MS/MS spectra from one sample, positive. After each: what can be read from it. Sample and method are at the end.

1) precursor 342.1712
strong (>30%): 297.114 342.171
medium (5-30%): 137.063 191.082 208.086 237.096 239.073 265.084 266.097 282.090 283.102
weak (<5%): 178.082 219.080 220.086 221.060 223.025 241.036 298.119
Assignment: Composition C20H24NO4+; not identified further. Likely class: Aporphines. Confidence 0.99. Retention time: 2.4 min.
Peaks:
265.084 C17H13O3+ (C3H11NO lost)
297.114 C18H17O4+ (C2H7N lost)
342.171 C20H24NO4+ precursor

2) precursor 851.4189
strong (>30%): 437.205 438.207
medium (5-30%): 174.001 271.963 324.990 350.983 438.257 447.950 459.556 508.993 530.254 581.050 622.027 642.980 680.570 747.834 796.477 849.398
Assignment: Likely formula C23H30N2O5 ([2M+Na]+, ion C46H60N4NaO10+). Another ion of the same compound would help confirm this. Confidence 0.93. Retention time: 3.1 min.
Peaks:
174.001 C3H5NNaO6+
324.990 C9H6N2NaO10+

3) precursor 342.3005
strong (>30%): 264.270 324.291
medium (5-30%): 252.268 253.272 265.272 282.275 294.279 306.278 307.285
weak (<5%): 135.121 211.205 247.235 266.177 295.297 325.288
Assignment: C20H39NO3, [M+H]+: Cer 18:1;O2/2:0 or an isomer (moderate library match). Class: ceramide. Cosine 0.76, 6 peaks. Retention time: 6.3 min.
Peaks:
252.268 C17H34N+ (C3H6O3 lost)
264.270 C18H34N+ (C2H6O3 lost)
294.279 C19H36NO+ (CH4O2 lost)
306.278 C20H36NO+ (2 H2O lost)
324.291 C20H38NO2+ (H2O lost)

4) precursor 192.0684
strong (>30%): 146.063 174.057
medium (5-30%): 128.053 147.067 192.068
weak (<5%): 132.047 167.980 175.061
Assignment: Likely formula C7H13NO3S ([M+H]+, ion C7H14NO3S+). Confidence 0.81. Retention time: 2.1 min.
Peaks:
128.053 C6H10NS+ (CH2O2 + H2O lost)
146.063 C6H12NOS+ (CH2O2 lost)
174.057 C7H12NO2S+ (H2O lost)
192.068 C7H14NO3S+ precursor

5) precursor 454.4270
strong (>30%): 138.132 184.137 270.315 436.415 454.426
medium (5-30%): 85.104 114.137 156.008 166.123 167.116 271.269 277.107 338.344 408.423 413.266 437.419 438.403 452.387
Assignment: Composition C28H56NO3+; not identified further. Confidence 0.90. Retention time: 8.2 min.
Peaks:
166.123 C10H16NO+
270.315 C18H40N+
338.344 C22H44NO+
408.423 C27H54NO+ (CH2O2 lost)
436.415 C28H54NO2+ (H2O lost)
454.426 C28H56NO3+ precursor

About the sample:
Organism: Homo sapiens
Mass spectrometer: impact
Method: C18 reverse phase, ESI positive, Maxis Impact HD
Extract: ethanol-water (9:1)
Time: day 24
Clinical group: healthy
Material: feces
Title: Malawi Legume Study
Keywords: Stool, metabolomics
